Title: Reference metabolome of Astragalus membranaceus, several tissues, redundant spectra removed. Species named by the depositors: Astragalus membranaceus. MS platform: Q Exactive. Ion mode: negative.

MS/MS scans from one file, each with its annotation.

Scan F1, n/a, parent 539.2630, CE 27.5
strong (>30%): 539.2639 [C24H44O11P- precursor]
medium (5-30%): 152.9963 [C3H6O5P-] 167.0351 [C8H7O4-] 171.1028 [C9H15O3-] 197.1188 [C11H17O3-] 211.1341 [C12H19O3-] 293.2119 [C18H29O3-] 311.2238 [C18H31O4-]
weak (<5%): 78.9589 [O3P-] 83.0501 [C5H7O-] 113.0975 [C7H13O-] 127.1131 [C8H15O-] 169.1233 [C10H17O2-] 171.0054 185.1175 199.1335 [C11H19O3-] 317.2125
ID: Ion C24H44O11P-, likely [M-H]- of C24H45O11P; structure open. Likely class: Glycerophospholipids. Estimated probability 0.94.

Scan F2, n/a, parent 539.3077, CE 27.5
strong (>30%): 59.0138 [C2H3O2-] 71.0138 [C3H3O2-] 539.3109 [C25H47O12- precursor]
medium (5-30%): 73.0294 [C3H5O2-] 83.0140 [C4H3O2-] 85.0294 [C4H5O2-] 89.0245 [C3H5O3-] 99.0084 101.0244 [C4H5O3-] 113.0244 [C5H5O3-] 127.0764 391.2341
weak (<5%): 57.0346 [C3H5O-] 109.0659 111.0090 161.0461 171.0668 377.2558
ID: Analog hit: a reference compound | CCCCCCCCCCCCOC1OC(CO)C(OC2OC(CO)C(O)C(O)C2O)C(O)C1O | [M+HCOO]- | delta -15.9949 | -O. That gives C24H46O10 ([M+HCOO]-). Treat the relationship as a lead only.

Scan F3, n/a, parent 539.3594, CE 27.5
strong (>30%): 479.3378 [C28H47O6- (C2H4O2 lost)] 521.3489 [C30H49O7- (H2O lost)] 539.3603 [C30H51O8- precursor]
medium (5-30%): 465.3232 [C27H45O6- (C3H6O2 lost)] 477.3229 [C28H45O6- (C2H6O2 lost)] 503.3378 [C30H47O6- (2 H2O lost)]
weak (<5%): 371.2973 [C25H39O2-]
ID: Ion formula C30H51O8-; adduct and structure open. Likely class: Steroids and steroid derivatives. Estimated probability 0.97.

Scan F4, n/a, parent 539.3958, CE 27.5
strong (>30%): 183.1390 [C11H19O2-] 255.2331 [C16H31O2-] 539.3956 [C31H55O7- precursor]
medium (5-30%): 165.1288 [C11H17O-]
weak (<5%): 209.1176 301.1658
ID: Ion formula C31H55O7-; adduct and structure open. Likely class: Glycerolipids. Estimated probability 0.99.

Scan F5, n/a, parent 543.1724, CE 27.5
strong (>30%): 57.0345 [C3H5O-] 89.0608 [C4H9O2-] 99.0452 [C5H7O2-] 101.0244 [C4H5O3-] 121.0294 [C7H5O2-] 161.0246 [C9H5O3-] 161.0453 [C6H9O5-] 189.0196 237.0769 [C12H13O5-]
medium (5-30%): 59.0138 [C2H3O2-] 71.0138 [C3H3O2-] 73.0295 [C3H5O2-] 87.0451 [C4H7O2-] 113.0245 [C5H5O3-] 125.0245 [C6H5O3-] 219.0302 [C11H7O5-] 309.0622 [C14H13O8-] 543.1661
ID: Ion formula C24H31O14-; adduct and structure open. Estimated probability 0.99.

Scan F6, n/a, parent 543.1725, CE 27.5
strong (>30%): 89.0608 [C4H9O2-] 121.0295 [C7H5O2-] 237.0769 [C12H13O5-]
medium (5-30%): 57.0345 [C3H5O-] 59.0138 [C2H3O2-] 73.0294 [C3H5O2-] 87.0451 [C4H7O2-] 99.0451 [C5H7O2-] 101.0246 [C4H5O3-] 125.0243 [C6H5O3-] 161.0247 [C9H5O3-] 189.0189 305.0875 [C12H17O9-] 543.1720 [C24H31O14- precursor]
weak (<5%): 137.0246
ID: Ion formula C24H31O14-; adduct and structure open. Likely class: Saccharolipids. Estimated probability 0.99.

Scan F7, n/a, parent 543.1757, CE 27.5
strong (>30%): 543.1755 [C21H35O14S- precursor]
medium (5-30%): 80.9651 [HO3S-] 94.9807 [CH3O3S-] 148.9913 [C4H5O4S-] 152.9864 [C3H5O5S-] 164.9860 [C4H5O5S-] 225.0076 [C6H9O7S-]
weak (<5%): 71.0137 [C3H3O2-] 78.9858 [CH3O2S-] 79.9571 101.0243 [C4H5O3-] 106.9808 [C2H3O3S-] 122.9756 [C2H3O4S-] 125.0245 [C6H5O3-] 134.9758 [C3H3O4S-] 206.9974 [C6H7O6S-] 225.1130 [C12H17O4-] 299.0443 [C9H15O9S-]
ID: Ion C21H35O14S-, likely [M-H]- of C21H36O14S; structure open. Estimated probability 0.96.

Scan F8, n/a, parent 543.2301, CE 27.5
strong (>30%): 101.0244 [C4H5O3-] 543.2308 [C22H39O15- precursor]
medium (5-30%): 59.0138 [C2H3O2-] 71.0137 [C3H3O2-] 73.0294 [C3H5O2-] 85.0294 [C4H5O2-] 89.0244 [C3H5O3-] 113.0244 [C5H5O3-] 125.0242 [C6H5O3-] 161.0455 [C6H9O5-] 249.1346 [C11H21O6-] 381.1778 [C16H29O10-]
weak (<5%): 83.0139 [C4H3O2-] 97.0296 [C5H5O2-] 99.0087 [C4H3O3-] 119.0349 [C4H7O4-] 159.0297 [C6H7O5-] 411.1855
ID: Ion formula C22H39O15-; adduct and structure open. Estimated probability 0.99.

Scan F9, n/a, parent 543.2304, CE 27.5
strong (>30%): 59.0138 [C2H3O2-] 543.2299 [C22H39O15- precursor]
medium (5-30%): 71.0138 [C3H3O2-] 85.0296 [C4H5O2-] 89.0243 [C3H5O3-] 101.0244 [C4H5O3-] 113.0244 [C5H5O3-] 119.0350 [C4H7O4-] 161.0457 [C6H9O5-] 249.1342 381.1761
weak (<5%): 73.0293 [C3H5O2-] 83.0138 [C4H3O2-] 87.0086 [C3H3O3-] 88.9878 99.0088 [C4H3O3-] 116.9284 179.0565
ID: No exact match. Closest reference: a known compound, CC12CCC(C(OC3OC(COC4OCC(O)(CO)C4O)C(O)C(O)C3O)C1)C(C)(C)O2 ([M+HCOO]- 509.2240), shifted by +34.0055 (+H2O2). So [M+HCOO]- of C21H38O13. Most simply two hydroxyls across a double bond, position undetermined. The link is tentative.

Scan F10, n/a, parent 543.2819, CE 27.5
strong (>30%): 57.0345 [C3H5O-] 59.0139 [C2H3O2-] 99.0452 [C5H7O2-] 125.0243 [C6H5O3-]
medium (5-30%): 71.0139 [C3H3O2-] 101.0245 [C4H5O3-] 399.2386 [C21H35O7-] 441.2491 [C23H37O8-]
weak (<5%): 73.0295 [C3H5O2-] 85.0296 86.9041 89.0244 99.0089 113.0243 [C5H5O3-] 143.0353 166.0875 203.0830 225.1137
ID: Ion C27H43O11-, likely [M-H]- of C27H44O11; structure open. Estimated probability 0.99.

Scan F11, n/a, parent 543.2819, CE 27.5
strong (>30%): 57.0345 [C3H5O-] 59.0139 [C2H3O2-] 99.0452 [C5H7O2-] 125.0243 [C6H5O3-]
medium (5-30%): 71.0139 [C3H3O2-] 101.0245 [C4H5O3-] 399.2386 [C21H35O7-] 441.2491 [C23H37O8-]
weak (<5%): 73.0295 [C3H5O2-] 85.0296 86.9041 89.0244 99.0089 113.0243 [C5H5O3-] 143.0353 166.0875 203.0830 225.1137
ID: Ion C27H43O11-, likely [M-H]- of C27H44O11; structure open. Estimated probability 0.99.

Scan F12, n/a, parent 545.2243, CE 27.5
strong (>30%): 57.0345 [C3H5O-] 59.0138 [C2H3O2-] 99.0451 [C5H7O2-]
medium (5-30%): 101.0244 [C4H5O3-] 125.0243 [C6H5O3-] 143.0350 [C6H7O4-] 299.0562 [C16H11O6-] 501.2343 [C24H37O11- (CO2 lost)]
weak (<5%): 81.0344 165.0190 271.0624 283.0256 357.1918 399.2021
ID: Ion formula C25H37O13-; adduct and structure open. Estimated probability 0.99.

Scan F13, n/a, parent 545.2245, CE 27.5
strong (>30%): 57.0345 [C3H5O-] 59.0138 [C2H3O2-] 99.0451 [C5H7O2-] 125.0245 [C6H5O3-]
medium (5-30%): 101.0243 [C4H5O3-] 309.2070 [C18H29O4-] 501.2383
weak (<5%): 71.0138 113.0242 143.0347 253.0932 357.1912
ID: Ion formula C25H37O13-; adduct and structure open. Estimated probability 0.99.

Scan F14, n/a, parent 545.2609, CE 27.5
strong (>30%): 57.0345 [C3H5O-] 59.0138 [C2H3O2-] 99.0452 [C5H7O2-] 125.0244 [C6H5O3-] 197.1548 [C12H21O2-] 239.1656 [C14H23O3-]
medium (5-30%): 71.0138 [C3H3O2-] 85.0295 [C4H5O2-] 101.0244 [C4H5O3-] 113.0242 [C5H5O3-] 140.0842 143.0353 [C6H7O4-] 161.0460 [C6H9O5-] 221.1541 [C14H21O2-] 501.2719 [C25H41O10- (CO2 lost)] 545.2672 [C26H41O12- precursor]
weak (<5%): 89.0242 283.0262
ID: Ion formula C26H41O12-; adduct and structure open. Estimated probability 0.99.

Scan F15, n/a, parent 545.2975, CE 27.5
strong (>30%): 545.2973 [C27H45O11- precursor]
medium (5-30%): 59.0137 [C2H3O2-] 71.0137 [C3H3O2-] 75.0087 [C2H3O3-] 85.0293 [C4H5O2-] 113.0243 [C5H5O3-] 171.1028 [C9H15O3-] 277.2175 [C18H29O2-] 295.2279 [C18H31O3-]
weak (<5%): 61.9882 72.9932 [C2HO3-] 73.0294 [C3H5O2-] 87.0085 [C3H3O3-] 89.0246 [C3H5O3-] 95.0136 [C5H3O2-] 96.9603 99.0086 [C4H3O3-] 397.4160
ID: Ion formula C27H45O11-; adduct and structure open. Estimated probability 0.96.

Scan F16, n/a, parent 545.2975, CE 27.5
strong (>30%): 545.2971 [C27H45O11- precursor]
medium (5-30%): 59.0138 [C2H3O2-] 71.0137 [C3H3O2-] 75.0087 [C2H3O3-] 85.0295 [C4H5O2-] 99.0084 [C4H3O3-] 113.0244 [C5H5O3-] 171.1027 [C9H15O3-] 249.0624 [C9H13O8-] 277.2174 [C18H29O2-] 295.2281 [C18H31O3-]
weak (<5%): 61.9884 87.0086 [C3H3O3-] 89.0243 [C3H5O3-] 95.0138 [C5H3O2-] 103.0037 [C3H3O4-] 117.0190 [C4H5O4-] 267.0723 [C9H15O9-]
ID: Ion formula C27H45O11-; adduct and structure open. Estimated probability 0.96.

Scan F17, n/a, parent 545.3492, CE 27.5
strong (>30%): 59.0138 [C2H3O2-]
medium (5-30%): 485.3276 [C30H45O5- (C2H4O2 lost)]
weak (<5%): 57.0345 99.0450 455.3184
ID: Ion C32H49O7-, likely [M-H]- of C32H50O7; structure open. Estimated probability 0.91.

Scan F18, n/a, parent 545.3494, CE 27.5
strong (>30%): 57.0345 [C3H5O-] 59.0138 [C2H3O2-] 99.0451 [C5H7O2-] 125.0244 [C6H5O3-] 467.3161 [C30H43O4- (C2H6O3 lost)]
medium (5-30%): 101.0245 [C4H5O3-] 309.2079 [C18H29O4-] 485.3267 [C30H45O5- (C2H4O2 lost)]
weak (<5%): 71.0139 85.0294 89.0244 113.0249 143.0355 161.0450 197.1190 291.1957 443.2657 501.2347
ID: Ion formula C32H49O7-; adduct and structure open. Estimated probability 0.97.

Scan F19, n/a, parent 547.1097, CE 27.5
strong (>30%): 283.0251 298.0485 [C16H10O6-•] 299.0564 [C16H11O6-] 503.1204 [C24H23O12- (CO2 lost)]
medium (5-30%): 255.0303 284.0329 [C15H8O6-•]
weak (<5%): 256.0378
ID: Ion C25H23O14-, likely [M-H]- of C25H24O14; structure open. Estimated probability 0.98.
Chance of each structure for C25H24O14 [M-H]-: COc1c(OC2OC(COC(=O)CC(=O)O)C(O)C(O)C2O)cc2occ(-c3ccc(O)cc3)c(=O)c2c1O, p=0.16 | COc1c(OC2OC(COC(=O)CC(=O)O)C(O)C(O)C2O)cc2oc(-c3ccc(O)cc3)cc(=O)c2c1O, p=0.06 | none of these, p=0.78

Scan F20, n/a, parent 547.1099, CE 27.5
strong (>30%): 283.0251 284.0328 [C15H8O6-•] 298.0486 [C16H10O6-•] 299.0565 [C16H11O6-] 503.1203 [C24H23O12- (CO2 lost)]
medium (5-30%): 255.0297
weak (<5%): 227.0333 256.0384 415.0031
ID: Ion C25H23O14-, likely [M-H]- of C25H24O14; structure open. Estimated probability 0.98.
Chance of each structure for C25H24O14 [M-H]-: COc1c(OC2OC(COC(=O)CC(=O)O)C(O)C(O)C2O)cc2occ(-c3ccc(O)cc3)c(=O)c2c1O, p=0.16 | COc1c(OC2OC(COC(=O)CC(=O)O)C(O)C(O)C2O)cc2oc(-c3ccc(O)cc3)cc(=O)c2c1O, p=0.06 | none of these, p=0.78

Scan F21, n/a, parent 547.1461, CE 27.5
strong (>30%): 268.0379 [C15H8O5-•] 283.0614 [C16H11O5-]
medium (5-30%): 59.0138 [C2H3O2-] 267.0300 403.1989
weak (<5%): 57.0345 99.0452 101.0242 239.0335 427.1022
ID: Ion formula C26H27O13-; adduct and structure open. Estimated probability 0.99.

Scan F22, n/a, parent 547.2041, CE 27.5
strong (>30%): 59.0138 [C2H3O2-] 135.0300 [C4H7O5-] 547.2029 [C24H35O14- precursor]
medium (5-30%): 71.0138 [C3H3O2-] 75.0087 [C2H3O3-] 89.0244 [C3H5O3-] 101.0243 [C4H5O3-] 113.0246 [C5H5O3-] 161.1334 [C12H17-] 205.1237 [C13H17O2-]
weak (<5%): 85.0294 99.0451 117.0191 119.0345 165.0406 389.2177
ID: Ion C24H35O14-, likely [M-H]- of C24H36O14; structure open. Estimated probability 0.97.

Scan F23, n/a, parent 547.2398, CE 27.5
strong (>30%): 59.0138 [C2H3O2-] 99.0451 [C5H7O2-] 125.0243 [C6H5O3-] 385.1864 [C19H29O8-] 403.1977 [C19H31O9-] 445.2080 [C21H33O10-] 547.2409 [C25H39O13- precursor]
medium (5-30%): 57.0345 [C3H5O-] 71.0138 [C3H3O2-] 85.0295 [C4H5O2-] 101.0244 [C4H5O3-] 113.0244 [C5H5O3-] 503.2507 [C24H39O11- (CO2 lost)]
weak (<5%): 73.0294 83.0138 [C4H3O2-] 89.0243 [C3H5O3-] 143.0349 485.2425
ID: Ion C25H39O13-, likely [M-H]- of C25H40O13; structure open. Likely class: Saccharolipids. Estimated probability 0.97.

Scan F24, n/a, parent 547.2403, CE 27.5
strong (>30%): 57.0345 [C3H5O-] 59.0138 [C2H3O2-] 71.0138 [C3H3O2-] 89.0244 [C3H5O3-] 101.0244 [C4H5O3-] 113.0244 [C5H5O3-] 119.0349 [C4H7O4-] 385.1873 [C19H29O8-] 403.1979 [C19H31O9-] 547.2404 [C25H39O13- precursor]
medium (5-30%): 85.0294 [C4H5O2-] 99.0452 [C5H7O2-] 125.0240 [C6H5O3-] 179.0558 [C6H11O6-] 179.0714 [C10H11O3-] 205.1231 [C13H17O2-] 367.1764 [C19H27O7-] 427.1956
ID: Ion C25H39O13-, likely [M-H]- of C25H40O13; structure open. Estimated probability 0.96.

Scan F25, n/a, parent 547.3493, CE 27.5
strong (>30%): 59.0138 [C2H3O2-] 487.3280 [C26H47O8- (C2H4O2 lost)]
medium (5-30%): 57.0345 [C3H5O-] 71.0138 [C3H3O2-] 73.0294 [C3H5O2-] 85.0296 [C4H5O2-] 89.0246 [C3H5O3-] 99.0451 [C5H7O2-] 101.0244 [C4H5O3-] 113.0243 [C5H5O3-] 125.0244 [C6H5O3-] 299.0552 403.1299 445.1389 505.3404 [C26H49O9- (C2H2O lost)] 547.3542 [C28H51O10- precursor]
weak (<5%): 229.1803 391.2344 [C19H35O8-]
ID: Ion formula C28H51O10-; adduct and structure open. Estimated probability 0.99.

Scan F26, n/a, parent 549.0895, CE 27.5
strong (>30%): 300.0277 [C15H8O7-•] 505.0995 [C23H21O13- (CO2 lost)]
medium (5-30%): 137.0244 [C7H5O3-] 151.0037 178.9987 255.0300 271.0250 301.0355 [C15H9O7-]
weak (<5%): 93.0345 175.0395 243.0295
ID: Ion C24H21O15-, likely [M-H]- of C24H22O15; structure open. Likely class: Flavonoids. Estimated probability 0.98.
Chance of each structure for C24H22O15 [M-H]-: Quercetin 3-O-malonylglucoside, O=C(O)CC(=O)OCC1OC(Oc2c(-c3ccc(O)c(O)c3)oc3cc(O)cc(O)c3c2=O)C(O)C(O)C1O, p=0.30 | O=C(O)CC(=O)OC1C(Oc2c(-c3ccc(O)c(O)c3)oc3cc(O)cc(O)c3c2=O)OC(CO)C(O)C1O, p=0.08 | O=C(O)CC(=O)OC1C(O)C(CO)OC(Oc2c(-c3ccc(O)c(O)c3)oc3cc(O)cc(O)c3c2=O)C1O, p=0.06 | none of these, p=0.56

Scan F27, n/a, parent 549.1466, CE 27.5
strong (>30%): 137.0244 [C7H5O3-] 249.0621 [C9H13O8-] 549.1467 [C22H29O16- precursor]
medium (5-30%): 59.0138 [C2H3O2-] 71.0138 [C3H3O2-] 85.0296 [C4H5O2-] 93.0344 [C6H5O-] 99.0089 [C4H3O3-] 113.0243 [C5H5O3-] 211.0615 [C10H11O5-] 267.0725 [C9H15O9-] 387.0934 [C16H19O11-]
weak (<5%): 75.0087 [C2H3O3-] 89.0246 [C3H5O3-] 128.0347 386.1795 532.9554 539.1369
ID: Ion formula C22H29O16-; adduct and structure open. Estimated probability 1.00.

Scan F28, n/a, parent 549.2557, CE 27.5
strong (>30%): 59.0138 [C2H3O2-] 89.0244 [C3H5O3-] 549.2559 [C25H41O13- precursor]
medium (5-30%): 71.0138 [C3H3O2-] 85.0295 [C4H5O2-] 101.0244 [C4H5O3-] 113.0244 [C5H5O3-] 119.0349 [C4H7O4-]
weak (<5%): 73.0295 [C3H5O2-] 83.0137 [C4H3O2-] 95.0139 [C5H3O2-] 143.0349 161.0453 [C6H9O5-] 179.0557 [C6H11O6-] 387.2028 [C19H31O8-]
ID: Ion formula C25H41O13-; adduct and structure open. Estimated probability 1.00.

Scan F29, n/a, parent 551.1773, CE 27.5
strong (>30%): 160.0166 165.0556 [C9H9O3-] 175.0400 [C10H7O3-] 337.0935 [C16H17O8-] 551.1773 [C26H31O13- precursor]
medium (5-30%): 134.0374 [C8H6O2-•] 150.0321 [C8H6O3-•] 193.0508 [C10H9O4-] 407.1926
weak (<5%): 59.0137 149.0607 [C9H9O2-]
ID: Ion C26H31O13-, likely [M-H]- of C26H32O13; structure open. Likely class: Organooxygen compounds. Estimated probability 0.99.
